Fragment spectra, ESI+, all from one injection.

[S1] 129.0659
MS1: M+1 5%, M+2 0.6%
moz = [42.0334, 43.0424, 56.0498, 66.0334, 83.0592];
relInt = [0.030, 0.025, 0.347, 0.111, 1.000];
ann = ["", "", "C3H6N+ (loss of C2H3NO2)", "C4H4N+ (loss of CH5NO2)", "C4H7N2+ (loss of CH2O2)"]
Ion formula C5H9N2O2+; adduct and structure open. Estimated probability 1.00. tR 353 s.

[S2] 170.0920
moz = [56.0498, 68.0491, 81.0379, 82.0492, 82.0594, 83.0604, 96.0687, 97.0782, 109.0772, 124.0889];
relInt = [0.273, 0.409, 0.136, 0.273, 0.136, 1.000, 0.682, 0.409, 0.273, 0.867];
ann = ["C3H6N+", "C4H6N+", "", "", "", "C4H7N2+ (loss of C3H5NO2)", "", "", "C6H9N2+ (loss of CH3NO2)", ""]
Ion formula C7H12N3O2+; adduct and structure open. This ion alone may not settle the call. Estimated probability 0.98. tR 355 s.

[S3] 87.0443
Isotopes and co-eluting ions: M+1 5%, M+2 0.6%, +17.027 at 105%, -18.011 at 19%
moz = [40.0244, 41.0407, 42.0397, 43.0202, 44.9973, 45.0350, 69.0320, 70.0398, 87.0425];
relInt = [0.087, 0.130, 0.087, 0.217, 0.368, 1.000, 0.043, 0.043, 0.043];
ann = ["", "", "", "", "CHO2+ (loss of C3H6)", "C2H5O+ (loss of C2H2O)", "C4H5O+ (loss of H2O)", "", "C4H7O2+ precursor"]
Likely formula C4H6O2 ([M+H]+, ion C4H7O2+). Estimated probability 0.99. tR 360 s.
Possible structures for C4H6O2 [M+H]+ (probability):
beta-Butyrolactone, CC1CC(=O)O1 0.22
Crotonic acid, CC=CC(=O)O 0.07
CC(=O)C(C)=O 0.03
Vinyl acetate, C=COC(C)=O 0.03
something else 0.65

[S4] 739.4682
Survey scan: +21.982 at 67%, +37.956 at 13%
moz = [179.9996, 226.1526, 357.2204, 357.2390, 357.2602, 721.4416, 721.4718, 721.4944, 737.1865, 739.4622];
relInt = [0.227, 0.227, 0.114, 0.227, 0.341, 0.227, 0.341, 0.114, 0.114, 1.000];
No confident match or formula. tR 360 s.

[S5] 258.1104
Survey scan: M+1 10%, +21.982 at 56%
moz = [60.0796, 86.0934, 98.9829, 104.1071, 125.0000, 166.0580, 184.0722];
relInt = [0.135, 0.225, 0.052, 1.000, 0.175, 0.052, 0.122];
ann = ["C3H10N+", "", "H4O4P+", "C5H14NO+", "C2H6O4P+", "", "C5H15NO4P+ (loss of C3H6O2)"]
Glycero-3-phosphocholine, C8H20NO6P, [M+H]+, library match (level 2). SMILES C[N+](C)(C)CCOP(=O)([O-])OCC(O)CO. tR 362 s.

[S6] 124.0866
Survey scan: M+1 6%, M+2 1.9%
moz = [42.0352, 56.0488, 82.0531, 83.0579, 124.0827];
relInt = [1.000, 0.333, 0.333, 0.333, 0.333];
ann = ["C2H4N+ (loss of C4H6N2)", "C3H6N+ (loss of C3H4N2)", "", "", ""]
Ion formula C6H10N3+; adduct and structure open. Estimated probability 1.00. tR 363 s.

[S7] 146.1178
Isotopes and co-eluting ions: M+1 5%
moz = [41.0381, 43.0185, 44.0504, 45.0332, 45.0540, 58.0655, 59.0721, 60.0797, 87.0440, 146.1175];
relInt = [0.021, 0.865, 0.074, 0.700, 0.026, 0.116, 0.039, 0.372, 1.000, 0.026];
ann = ["C3H5+", "C2H3O+", "C2H6N+", "C2H5O+", "", "C3H8N+ dimethyliminium", "", "C3H10N+ protonated trimethylamine", "C4H7O2+ (loss of C3H9N)", "C7H16NO2+ precursor"]
Deoxycarnitine, C7H15NO2, [M+H]+, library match (level 2). SMILES C[N+](C)(C)CCCC(=O)[O-]. tR 363 s.

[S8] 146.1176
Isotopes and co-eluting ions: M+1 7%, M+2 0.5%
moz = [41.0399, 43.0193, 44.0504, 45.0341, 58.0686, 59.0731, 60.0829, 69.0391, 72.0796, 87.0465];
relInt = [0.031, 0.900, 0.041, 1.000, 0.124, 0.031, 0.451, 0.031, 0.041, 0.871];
ann = ["", "C2H3O+", "", "C2H5O+", "", "", "", "", "", ""]
[M]+ of Deoxycarnitine (C7H16NO2); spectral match. C[N+](C)(C)CCCC(=O)O. tR 371 s.

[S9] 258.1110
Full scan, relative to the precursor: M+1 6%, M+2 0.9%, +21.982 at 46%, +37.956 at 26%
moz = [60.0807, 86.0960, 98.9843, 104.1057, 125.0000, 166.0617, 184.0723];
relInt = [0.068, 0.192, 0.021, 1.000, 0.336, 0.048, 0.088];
ann = ["C3H10N+", "C5H12N+", "H4O4P+", "C5H14NO+", "C2H6O4P+", "C5H13NO3P+ (loss of C3H8O3)", "C5H15NO4P+ (loss of C3H6O2)"]
Putatively Glycero-3-phosphocholine (C8H20NO6P, [M+H]+): C[N+](C)(C)CCOP(=O)([O-])OCC(O)CO. tR 371 s.

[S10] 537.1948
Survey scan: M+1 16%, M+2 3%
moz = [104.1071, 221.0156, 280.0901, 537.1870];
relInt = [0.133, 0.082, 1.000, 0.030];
ann = ["C5H14NO+", "", "", ""]
Ion formula C16H40N2NaO12P2+; adduct and structure open. Estimated probability 0.97. tR 371 s.

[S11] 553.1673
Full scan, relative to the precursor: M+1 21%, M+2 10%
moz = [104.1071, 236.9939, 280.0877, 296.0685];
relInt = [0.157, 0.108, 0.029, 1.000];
ann = ["C5H14NO+", "", "", ""]
Ion formula C16H40KN2O12P2+; adduct and structure open. This ion alone may not settle the call. Estimated probability 0.93. tR 371 s.

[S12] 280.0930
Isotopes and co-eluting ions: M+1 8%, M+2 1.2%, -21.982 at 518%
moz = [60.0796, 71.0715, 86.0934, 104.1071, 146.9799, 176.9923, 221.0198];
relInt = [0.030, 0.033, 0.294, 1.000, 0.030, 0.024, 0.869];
ann = ["C3H10N+ protonated trimethylamine", "", "", "C5H14NO+ choline", "", "C3H7NaO5P+", "C5H11NaO6P+ (loss of C3H9N)"]
[M+Na]+, C8H20NO6P, C[N+](C)(C)CCOP(=O)([O-])OCC(O)CO, Glycero-3-phosphocholine [level 2] Co-elutes with S10, which gives this ion as a fragment: possibly formed in the source. tR 371 s.

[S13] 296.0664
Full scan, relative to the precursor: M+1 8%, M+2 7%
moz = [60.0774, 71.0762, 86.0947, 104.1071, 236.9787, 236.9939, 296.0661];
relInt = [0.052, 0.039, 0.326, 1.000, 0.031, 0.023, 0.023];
ann = ["", "", "", "C5H14NO+ choline", "", "", "C8H20KNO6P+ precursor"]
[M+K]+ of C8H20NO6P: Glycero-3-phosphocholine, C[N+](C)(C)CCOP(=O)([O-])OCC(O)CO. Estimated probability 0.94. tR 372 s.
Possible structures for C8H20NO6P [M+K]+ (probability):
Glycero-3-phosphocholine, C[N+](C)(C)CCOP(=O)([O-])OCC(O)CO 0.94
something else 0.06

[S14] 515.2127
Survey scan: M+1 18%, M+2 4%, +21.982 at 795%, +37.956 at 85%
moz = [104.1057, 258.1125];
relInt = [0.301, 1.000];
ann = ["C5H14NO+", ""]
Ion formula C16H41N2O12P2+; adduct and structure open. Estimated probability 0.95. tR 372 s.

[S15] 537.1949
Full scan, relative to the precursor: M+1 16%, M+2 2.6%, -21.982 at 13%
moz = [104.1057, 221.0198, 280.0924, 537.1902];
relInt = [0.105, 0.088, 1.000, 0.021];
ann = ["C5H14NO+", "", "", "C16H40N2NaO12P2+ precursor"]
Ion formula C16H40N2NaO12P2+; adduct and structure open. Estimated probability 0.97. tR 372 s.

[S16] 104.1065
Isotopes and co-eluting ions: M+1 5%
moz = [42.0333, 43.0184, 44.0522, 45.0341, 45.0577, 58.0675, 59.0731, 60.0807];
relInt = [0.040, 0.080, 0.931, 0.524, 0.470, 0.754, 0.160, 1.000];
ann = ["C2H4N+ (loss of C3H10O)", "C2H3O+ (loss of C3H11N)", "", "C2H5O+ (loss of C3H9N)", "", "", "", "C3H10N+ protonated trimethylamine"]
Putatively Choline (C5H14NO, [M]+): C[N+](C)(C)CCO Co-elutes with S11, which gives this ion as a fragment: possibly formed in the source. tR 372 s.

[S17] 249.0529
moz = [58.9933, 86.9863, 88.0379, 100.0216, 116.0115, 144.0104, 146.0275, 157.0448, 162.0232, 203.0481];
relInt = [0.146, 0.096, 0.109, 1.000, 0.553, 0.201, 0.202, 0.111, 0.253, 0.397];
ann = ["", "", "C3H6NO2+", "C4H6NS+", "", "C5H6NO2S+", "C5H8NO2S+", "", "C5H8NO3S+ (loss of C3H5NO2)", "C7H11N2O3S+ (loss of CH2O2)"]
Likely formula C8H12N2O5S ([M+H]+, ion C8H13N2O5S+). Likely class: Carboxylic acids and derivatives. Estimated probability 0.98. tR 373 s.
Possible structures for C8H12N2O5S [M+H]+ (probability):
CC1(C(=O)O)NC(C(=O)NCC(=O)O)CS1 (in silico) 0.17
O=C(O)CNC(=O)C1CSCC(C(=O)O)N1 (in silico) 0.03
something else 0.80

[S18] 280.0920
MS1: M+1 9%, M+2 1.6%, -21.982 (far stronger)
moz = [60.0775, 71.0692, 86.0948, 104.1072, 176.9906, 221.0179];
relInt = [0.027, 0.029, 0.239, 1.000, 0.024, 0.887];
ann = ["", "", "C5H12N+", "C5H14NO+ choline", "C3H7NaO5P+", "C5H11NaO6P+ (loss of C3H9N)"]
[M+Na]+ of Glycero-3-phosphocholine (C8H20NO6P); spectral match. C[N+](C)(C)CCOP(=O)([O-])OCC(O)CO May be an in-source fragment of S15. tR 374 s.

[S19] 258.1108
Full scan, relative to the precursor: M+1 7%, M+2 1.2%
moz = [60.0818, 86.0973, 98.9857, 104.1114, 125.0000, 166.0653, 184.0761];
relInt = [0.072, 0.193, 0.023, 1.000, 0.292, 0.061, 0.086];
ann = ["C3H10N+", "C5H12N+", "H4O4P+", "", "C2H6O4P+", "", ""]
[M+H]+, C8H20NO6P, C[N+](C)(C)CCOP(=O)([O-])OCC(O)CO, Glycero-3-phosphocholine [level 2]. tR 375 s.

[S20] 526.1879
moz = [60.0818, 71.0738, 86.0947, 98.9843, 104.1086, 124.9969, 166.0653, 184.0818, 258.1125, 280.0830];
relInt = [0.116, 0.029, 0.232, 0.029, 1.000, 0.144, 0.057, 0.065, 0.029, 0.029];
No confident match or formula. tR 375 s.

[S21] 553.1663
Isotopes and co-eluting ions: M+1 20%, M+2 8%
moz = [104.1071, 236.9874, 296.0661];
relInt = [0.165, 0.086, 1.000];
ann = ["C5H14NO+", "", ""]
Ion formula C16H40KN2O12P2+; adduct and structure open. This ion alone may not settle the call. Estimated probability 0.93. tR 375 s.

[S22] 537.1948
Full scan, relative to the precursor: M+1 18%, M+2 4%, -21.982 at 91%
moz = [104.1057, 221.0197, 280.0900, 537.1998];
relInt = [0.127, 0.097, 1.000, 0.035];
ann = ["C5H14NO+", "", "", "C16H40N2NaO12P2+ precursor"]
Ion formula C16H40N2NaO12P2+; adduct and structure open. Likely class: Glycerophospholipids. Estimated probability 0.97. tR 376 s.

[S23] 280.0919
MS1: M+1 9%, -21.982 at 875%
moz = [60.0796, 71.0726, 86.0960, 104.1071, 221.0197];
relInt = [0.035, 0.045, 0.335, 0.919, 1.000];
ann = ["C3H10N+ protonated trimethylamine", "", "C5H12N+", "C5H14NO+ choline", "C5H11NaO6P+ (loss of C3H9N)"]
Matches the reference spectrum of Glycero-3-phosphocholine. Formula C8H20NO6P, ion [M+Na]+, structure C[N+](C)(C)CCOP(=O)([O-])OCC(O)CO. Co-elutes with S22, which gives this ion as a fragment: possibly formed in the source. tR 377 s.

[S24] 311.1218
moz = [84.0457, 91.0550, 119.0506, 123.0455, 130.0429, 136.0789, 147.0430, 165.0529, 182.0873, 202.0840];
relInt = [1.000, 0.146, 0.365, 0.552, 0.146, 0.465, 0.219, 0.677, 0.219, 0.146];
ann = ["C4H6NO+", "C7H7+", "C8H7O+", "C7H7O2+", "", "", "C9H7O2+", "C9H9O3+", "", ""]
[M+H]+ of C14H18N2O6. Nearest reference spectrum Glutamyltyrosine, NC(CCC(=O)NC(Cc1ccc(O)cc1)C(=O)O)C(=O)O; the fit is partial, so an isomer is as likely. tR 377 s.

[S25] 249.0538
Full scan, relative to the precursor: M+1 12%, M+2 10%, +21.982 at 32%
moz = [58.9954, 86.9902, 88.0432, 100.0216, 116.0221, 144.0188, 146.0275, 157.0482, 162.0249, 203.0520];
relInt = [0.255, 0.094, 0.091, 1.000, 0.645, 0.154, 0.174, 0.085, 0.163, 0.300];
ann = ["C2H3S+", "C3H3OS+", "", "C4H6NS+", "", "", "C5H8NO2S+", "C7H9O4+ (loss of CH4N2OS)", "", ""]
Likely formula C8H12N2O5S ([M+H]+, ion C8H13N2O5S+). Likely class: Carboxylic acids and derivatives. Estimated probability 0.91. tR 378 s.
Possible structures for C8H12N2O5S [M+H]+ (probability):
CC1(C(=O)O)NC(C(=O)NCC(=O)O)CS1 (in silico) 0.17
O=C(O)CNC(=O)C1CSCC(C(=O)O)N1 (in silico) 0.03
something else 0.80

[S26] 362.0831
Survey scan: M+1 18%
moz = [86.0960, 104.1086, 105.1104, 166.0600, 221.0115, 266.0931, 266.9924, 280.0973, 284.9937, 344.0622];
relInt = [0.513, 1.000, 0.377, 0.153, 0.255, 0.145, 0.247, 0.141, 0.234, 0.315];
Not annotated. tR 378 s.

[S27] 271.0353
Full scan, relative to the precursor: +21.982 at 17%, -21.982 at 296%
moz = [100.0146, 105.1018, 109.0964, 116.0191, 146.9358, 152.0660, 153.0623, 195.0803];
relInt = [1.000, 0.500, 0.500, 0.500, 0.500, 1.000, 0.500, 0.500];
ann = ["C5H3NNa+", "", "", "", "CNaO5S+", "", "C5H10N2NaO2+", ""]
Likely formula C8H12N2O5S ([M+Na]+, ion C8H12N2NaO5S+). Likely class: Carboxylic acids and derivatives. This ion alone may not settle the call. Estimated probability 0.92. tR 379 s.

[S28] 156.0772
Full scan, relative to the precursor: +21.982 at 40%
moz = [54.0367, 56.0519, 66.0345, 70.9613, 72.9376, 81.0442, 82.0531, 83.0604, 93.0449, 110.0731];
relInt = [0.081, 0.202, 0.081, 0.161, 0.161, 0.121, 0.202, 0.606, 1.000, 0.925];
ann = ["", "", "C4H4N+ (loss of C2H6N2O2)", "", "", "C4H5N2+ (loss of C2H5NO2)", "", "C4H7N2+ (loss of C2H3NO2)", "C5H5N2+ (loss of CH5NO2)", ""]
Putatively histidine (C6H9N3O2, [M+H]+): [nH]1cncc1CC(N)C(=O)O. tR 380 s.

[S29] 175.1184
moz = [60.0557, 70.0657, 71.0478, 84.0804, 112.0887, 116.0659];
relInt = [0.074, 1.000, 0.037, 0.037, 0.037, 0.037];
ann = ["", "C4H8N+", "", "", "", ""]
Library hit: Arginine; C6H14N4O2; [M+H]+; N=C(N)NCCCC(N)C(=O)O. tR 381 s.

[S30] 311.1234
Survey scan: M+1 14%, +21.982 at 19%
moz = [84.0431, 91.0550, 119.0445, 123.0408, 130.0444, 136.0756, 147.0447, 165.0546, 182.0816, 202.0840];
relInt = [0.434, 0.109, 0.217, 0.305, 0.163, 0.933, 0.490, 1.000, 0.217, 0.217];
ann = ["C4H6NO+", "C7H7+ benzyl/tropylium", "C3H7N2O3+", "C2H7N2O4+", "", "C8H10NO+ tyrosine immonium", "C9H7O2+", "C9H9O3+", "C9H12NO3+", ""]
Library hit: Glutamyltyrosine; C14H18N2O6; [M+H]+; NC(CCC(=O)NC(Cc1ccc(O)cc1)C(=O)O)C(=O)O. tR 383 s.

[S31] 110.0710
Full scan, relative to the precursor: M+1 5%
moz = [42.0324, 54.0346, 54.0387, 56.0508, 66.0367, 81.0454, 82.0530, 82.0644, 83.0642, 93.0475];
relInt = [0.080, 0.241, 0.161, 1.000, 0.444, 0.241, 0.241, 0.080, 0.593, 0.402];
ann = ["C2H4N+ (loss of C3H4N2)", "C3H4N+ (loss of C2H4N2)", "", "C3H6N+ (loss of C2H2N2)", "", "C4H5N2+ (loss of CH3N)", "", "", "", ""]
Ion formula C5H8N3+; adduct and structure open. Possibly formed in the source. Estimated probability 1.00. tR 385 s.

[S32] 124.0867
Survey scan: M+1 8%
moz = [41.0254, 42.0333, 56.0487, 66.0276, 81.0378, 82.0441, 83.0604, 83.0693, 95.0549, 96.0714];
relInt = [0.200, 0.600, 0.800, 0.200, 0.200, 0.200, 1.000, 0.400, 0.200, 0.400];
ann = ["", "C2H4N+ (loss of C4H6N2)", "C3H6N+ (loss of C3H4N2)", "", "", "", "C4H7N2+ (loss of C2H3N)", "", "", ""]
Ion formula C6H10N3+; adduct and structure open. Possibly formed in the source. Estimated probability 0.92. tR 385 s.

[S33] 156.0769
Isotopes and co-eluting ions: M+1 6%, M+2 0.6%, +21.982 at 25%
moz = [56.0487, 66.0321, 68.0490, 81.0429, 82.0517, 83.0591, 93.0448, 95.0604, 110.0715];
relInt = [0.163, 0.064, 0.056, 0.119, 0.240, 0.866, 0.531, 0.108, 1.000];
ann = ["C3H6N+", "", "C4H6N+ (loss of C2H4N2O2)", "", "", "C4H7N2+ (loss of C2H3NO2)", "C5H5N2+ (loss of CH5NO2)", "C5H7N2+ (loss of CH3NO2)", "C5H8N3+ histidine immonium"]
C6H9N3O2, seen as [M+H]+. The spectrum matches histidine, NC(Cc1cnc[nH]1)C(=O)O (MSI level 2). tR 385 s.

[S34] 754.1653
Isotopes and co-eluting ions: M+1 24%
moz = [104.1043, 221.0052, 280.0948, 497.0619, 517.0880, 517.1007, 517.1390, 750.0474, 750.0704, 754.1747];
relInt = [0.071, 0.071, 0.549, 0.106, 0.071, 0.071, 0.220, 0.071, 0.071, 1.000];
Unassigned. tR 388 s.

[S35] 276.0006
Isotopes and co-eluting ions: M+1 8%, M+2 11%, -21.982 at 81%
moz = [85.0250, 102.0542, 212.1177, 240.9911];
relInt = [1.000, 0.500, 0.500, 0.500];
ann = ["C2H6NaO2+", "C4H8NO2+", "", ""]
Ion formula C5H13KNNaO6P+; adduct and structure open. This ion alone may not settle the call. Estimated probability 0.98. tR 389 s.

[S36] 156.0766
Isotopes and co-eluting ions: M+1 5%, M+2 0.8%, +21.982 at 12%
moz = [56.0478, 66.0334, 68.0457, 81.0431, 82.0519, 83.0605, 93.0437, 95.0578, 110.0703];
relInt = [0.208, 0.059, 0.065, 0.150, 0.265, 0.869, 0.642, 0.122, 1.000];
ann = ["", "C4H4N+ (loss of C2H6N2O2)", "", "C4H5N2+ (loss of C2H5NO2)", "", "C4H7N2+ (loss of C2H3NO2)", "C5H5N2+ (loss of CH5NO2)", "", "C5H8N3+ histidine immonium"]
histidine, C6H9N3O2, [M+H]+, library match (level 2). SMILES NC(Cc1cnc[nH]1)C(=O)O Isomers are not excluded. tR 391 s.

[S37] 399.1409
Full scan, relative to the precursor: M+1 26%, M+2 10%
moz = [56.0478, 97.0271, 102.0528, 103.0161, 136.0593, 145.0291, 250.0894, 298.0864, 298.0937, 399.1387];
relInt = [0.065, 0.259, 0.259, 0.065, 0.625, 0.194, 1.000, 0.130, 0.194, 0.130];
ann = ["", "", "", "", "C4H10NO4+", "", "", "", "", ""]
[M]+ of S-adenosyl-L-methionine (C15H23N6O5S); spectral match. C[S+](CCC(N)C(=O)O)CC1OC(n2cnc3c(N)ncnc32)C(O)C1O. tR 392 s.

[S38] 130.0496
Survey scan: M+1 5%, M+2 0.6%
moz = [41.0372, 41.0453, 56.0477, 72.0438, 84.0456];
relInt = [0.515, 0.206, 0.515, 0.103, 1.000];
ann = ["C3H5+ (loss of C2H3NO3)", "", "", "C3H6NO+ (loss of C2H2O2)", "C4H6NO+ (loss of CH2O2)"]
Ion formula C5H8NO3+; adduct and structure open. Likely class: Carboxylic acids and derivatives. Possibly formed in the source. Estimated probability 1.00. tR 396 s.

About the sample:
Source: Homo sapiens
Acquired on: ABI Sciex 6600 TripleTOF
Genotype: circLARP2 knockout
Material: Cultured cells
Strain: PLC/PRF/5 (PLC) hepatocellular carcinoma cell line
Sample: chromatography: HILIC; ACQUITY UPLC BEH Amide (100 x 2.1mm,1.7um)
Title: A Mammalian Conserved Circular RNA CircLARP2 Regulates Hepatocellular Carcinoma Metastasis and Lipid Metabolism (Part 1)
